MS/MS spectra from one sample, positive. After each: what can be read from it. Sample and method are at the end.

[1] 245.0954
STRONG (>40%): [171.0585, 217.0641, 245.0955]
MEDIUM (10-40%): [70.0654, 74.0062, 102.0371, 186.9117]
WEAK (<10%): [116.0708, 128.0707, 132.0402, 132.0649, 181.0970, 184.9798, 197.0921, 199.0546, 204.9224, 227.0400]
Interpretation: Likely formula C10H16N2O3S ([M+H]+, ion C10H17N2O3S+). (p = 0.70). RT 0.4 min.
Peak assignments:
  70.0654: C4H8N+
  74.0062: C2H4NS+
  102.0371: C4H8NS+
  116.0708: C5H10NO2+
  171.0585: C7H11N2OS+
  181.0970: C9H13N2O2+
  217.0641: C8H13N2O3S+
  245.0955: C10H17N2O3S+ (precursor)
Possible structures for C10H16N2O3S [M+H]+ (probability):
  CCOC(=O)S(C)(N)(=O)c1cccc(N)c1 (0.13)
  other (0.87)

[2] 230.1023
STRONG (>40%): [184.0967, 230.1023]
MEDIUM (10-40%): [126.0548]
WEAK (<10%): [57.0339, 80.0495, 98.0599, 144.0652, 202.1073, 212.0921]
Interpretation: Likely formula C10H15NO5 ([M+H]+, ion C10H16NO5+). (p = 0.75). RT 0.4 min.
Peak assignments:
  126.0548: C6H8NO2+
  184.0967: C9H14NO3+
  230.1023: C10H16NO5+ (precursor)

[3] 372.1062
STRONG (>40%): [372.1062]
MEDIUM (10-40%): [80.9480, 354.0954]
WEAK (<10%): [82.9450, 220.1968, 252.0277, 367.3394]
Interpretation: No annotation. RT 0.4 min.

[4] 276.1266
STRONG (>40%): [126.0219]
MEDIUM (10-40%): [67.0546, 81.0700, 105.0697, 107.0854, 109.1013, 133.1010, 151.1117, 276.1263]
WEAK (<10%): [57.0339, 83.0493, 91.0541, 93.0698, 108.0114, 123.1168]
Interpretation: The ion is C12H22NO4S+. Likely class: Fatty Acyls. (p = 0.99). RT 0.6 min.
Peak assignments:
  67.0546: C5H7+
  81.0700: C6H9+
  91.0541: C7H7+
  93.0698: C7H9+
  105.0697: C8H9+
  107.0854: C8H11+
  108.0114: C2H6NO2S+
  109.1013: C8H13+
  126.0219: C2H8NO3S+
  151.1117: C10H15O+
  276.1263: C12H22NO4S+ (precursor)

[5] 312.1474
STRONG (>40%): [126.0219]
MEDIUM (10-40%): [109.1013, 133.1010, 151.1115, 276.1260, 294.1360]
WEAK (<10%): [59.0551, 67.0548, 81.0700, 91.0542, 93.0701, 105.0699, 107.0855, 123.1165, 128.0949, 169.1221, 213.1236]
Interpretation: Likely formula C12H25NO6S ([M+H]+, ion C12H26NO6S+). Likely class: Fatty Acyls. (p = 0.99). RT 1.0 min.
Peak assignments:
  67.0548: C5H7+
  81.0700: C6H9+
  91.0542: C7H7+
  93.0701: C7H9+
  105.0699: C8H9+
  107.0855: C8H11+
  109.1013: C8H13+
  126.0219: C2H8NO3S+
  151.1115: C10H15O+
  169.1221: C10H17O2+
  276.1260: C12H22NO4S+
  294.1360: C12H24NO5S+

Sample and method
Source given for the study: environmental samples
Acquired on: Q Exactive
Method: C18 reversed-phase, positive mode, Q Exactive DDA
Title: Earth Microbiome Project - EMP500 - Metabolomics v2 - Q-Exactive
